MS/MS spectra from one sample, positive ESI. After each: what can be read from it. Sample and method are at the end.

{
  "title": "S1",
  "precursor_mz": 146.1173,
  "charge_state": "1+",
  "ions": [[100.0756,100,"C5H10NO+"],[72.0807,71,"C4H10N+"],[87.0440,66,"C4H7O2+"],[146.1175,48,"precursor"],[60.0807,32,"C3H10N+"],[82.0650,30,"C5H8N+"],[43.0177,18,"C2H3O+"],[112.1120,10],[58.0651,9,"C3H8N+"],[45.0335,9,"C2H5O+"],[129.1383,6],[75.0915,4],[84.0811,4,"C5H10N+"],[86.0966,4],[55.9464,4]]
}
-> Ion formula C7H16NO2+; adduct and structure open. Elutes at 422 s. CE 50.

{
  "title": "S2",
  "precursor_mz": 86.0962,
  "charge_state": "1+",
  "ions": [[86.0963,100,"precursor"],[44.0495,47,"C2H6N+"],[50.9758,17],[77.9015,16]]
}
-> Ion formula C5H12N+; adduct and structure open. Possibly formed in the source. Elutes at 422 s. CE 50.

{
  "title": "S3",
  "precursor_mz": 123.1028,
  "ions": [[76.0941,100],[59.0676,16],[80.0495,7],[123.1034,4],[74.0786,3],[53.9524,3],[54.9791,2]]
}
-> Not annotated. Elutes at 422 s. CE 50.

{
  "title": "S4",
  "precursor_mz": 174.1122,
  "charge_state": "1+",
  "ions": [[174.1124,100,"precursor"],[114.0912,22,"C6H12NO+"],[58.0650,11,"C3H8N+"],[142.0862,2,"C7H12NO2+"],[87.0676,1],[44.0494,1,"C2H6N+"],[127.0631,1],[98.0965,1,"C6H12N+"],[83.0729,1],[55.0542,1],[42.0338,1]]
}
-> Ion formula C8H16NO3+; adduct and structure open. Elutes at 421 s. CE 50.
Candidates for C8H16NO3 [M]+, with the chance of each: COC(=O)C1CC(O)C[N+]1(C)C (in silico) (0.12); COC(=O)C1C(O)CC[N+]1(C)C (in silico) (0.07); none of these (0.81)

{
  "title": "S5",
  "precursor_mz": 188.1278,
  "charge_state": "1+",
  "ions": [[188.1277,100,"precursor"],[58.0651,27,"C3H8N+"],[128.1071,8,"C7H14NO+"],[84.0810,7,"C5H10N+"],[114.0920,7,"C6H12NO+"],[142.1227,6,"C8H16NO+"],[52.9450,5],[160.1552,4]]
}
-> Ion formula C9H18NO3+; adduct and structure open. Elutes at 424 s. CE 50.
Candidates for C9H18NO3 [M]+, with the chance of each: CC(=O)OC1CC[N+](C)(C)CCO1 (in silico) (0.11); COC(=O)C1(O)CC[N+](C)(C)CC1 (in silico) (0.04); none of these (0.85)

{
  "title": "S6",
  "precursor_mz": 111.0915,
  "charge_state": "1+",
  "ions": [[111.0915,100,"precursor"],[70.0650,20,"C4H8N+"],[42.0337,1,"C2H4N+"],[43.0541,1,"C3H7+"]]
}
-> Ion formula C6H11N2+; adduct and structure open. Elutes at 421 s. CE 50.

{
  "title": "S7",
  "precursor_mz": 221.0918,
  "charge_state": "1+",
  "ions": [[158.0599,100,"C10H8NO+"],[132.0440,90,"C8H6NO+"],[175.0864,80,"C10H11N2O+"],[158.1642,78],[200.1251,72],[218.2558,67]]
}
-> Ion formula C11H13N2O3+; adduct and structure open. Elutes at 424 s. CE 50.
Candidates for C11H12N2O3 [M+H]+, with the chance of each: Oxindolylalanine, NC(CC1C(=O)Nc2ccccc21)C(=O)O (0.22); none of these (0.78)

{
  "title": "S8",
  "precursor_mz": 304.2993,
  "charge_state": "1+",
  "ions": [[91.0541,100,"C7H7+"],[304.2996,54,"precursor"],[58.0650,37,"C3H8N+"],[212.2372,25,"C14H30N+"],[157.8233,2],[87.9526,2],[50.9473,2],[166.1399,2],[91.8803,2],[210.2618,2],[94.9176,2]]
}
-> Ion formula C21H38N+; adduct and structure open. Class: Benzene and substituted derivatives. Elutes at 422 s. CE 50.

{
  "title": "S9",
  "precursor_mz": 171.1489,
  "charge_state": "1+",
  "ions": [[72.0442,100,"C3H6NO+"],[46.0651,52,"C2H8N+"],[89.0708,48,"C3H9N2O+"],[171.1507,41,"precursor"],[83.0853,29,"C6H11+"],[113.1369,19]]
}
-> C9H18N2O, seen as [M+H]+; assigned to 3-Cyclohexyl-1,1-dimethylurea, CN(C)C(=O)NC1CCCCC1. Class: Organic carbonic acids and derivatives. Elutes at 423 s. CE 50.
Candidates for C9H18N2O [M+H]+, with the chance of each: 3-Cyclohexyl-1,1-dimethylurea, CN(C)C(=O)NC1CCCCC1 (0.91); none of these (0.09)

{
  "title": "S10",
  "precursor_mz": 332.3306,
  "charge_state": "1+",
  "ions": [[91.0541,100,"C7H7+"],[332.3308,60,"precursor"],[58.0650,42,"C3H8N+"],[240.2683,24,"C16H34N+"],[202.8278,1]]
}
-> Benzyl-dimethyl-tetradecylammonium, CCCCCCCCCCCCCC[N+](C)(C)Cc1ccccc1 or a close isomer (C23H42N, [M]+). Class: Benzene and substituted derivatives. Elutes at 422 s. CE 50.
Candidates for C23H42N [M]+, with the chance of each: Benzyl-dimethyl-tetradecylammonium, CCCCCCCCCCCCCC[N+](C)(C)Cc1ccccc1 (0.97); none of these (0.03)

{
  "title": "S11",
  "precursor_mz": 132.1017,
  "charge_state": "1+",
  "ions": [[86.0963,100,"C5H12N+"],[44.0494,10,"C2H6N+"],[69.0699,8,"C5H9+"],[132.1019,5,"precursor"],[43.0541,2]]
}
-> Ion formula C6H14NO2+; adduct and structure open. Class: Carboxylic acids and derivatives. Possibly formed in the source. Elutes at 422 s. CE 50.

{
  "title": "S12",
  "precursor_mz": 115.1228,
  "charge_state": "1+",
  "ions": [[72.0807,100,"C4H10N+"],[70.0651,76,"C4H8N+"],[55.0541,24,"C4H7+"],[115.1234,11,"precursor"],[44.0495,6,"C2H6N+"],[87.0915,5,"C4H11N2+"],[44.0133,4]]
}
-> Likely formula C6H14N2 ([M+H]+, ion C6H15N2+). Class: Organonitrogen compounds. Elutes at 423 s. CE 50.

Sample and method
Species: Homo sapiens (uninfected)
Acquired on: Thermo Orbitrap Exploris 240
This injection: time: 8 h; dose: 41 µM; material: red blood cells; health: uninfected; chromatography: HILIC; Atlantis Premier BEH Z-HILIC (100 x 2.1mm, 1.7um)
Data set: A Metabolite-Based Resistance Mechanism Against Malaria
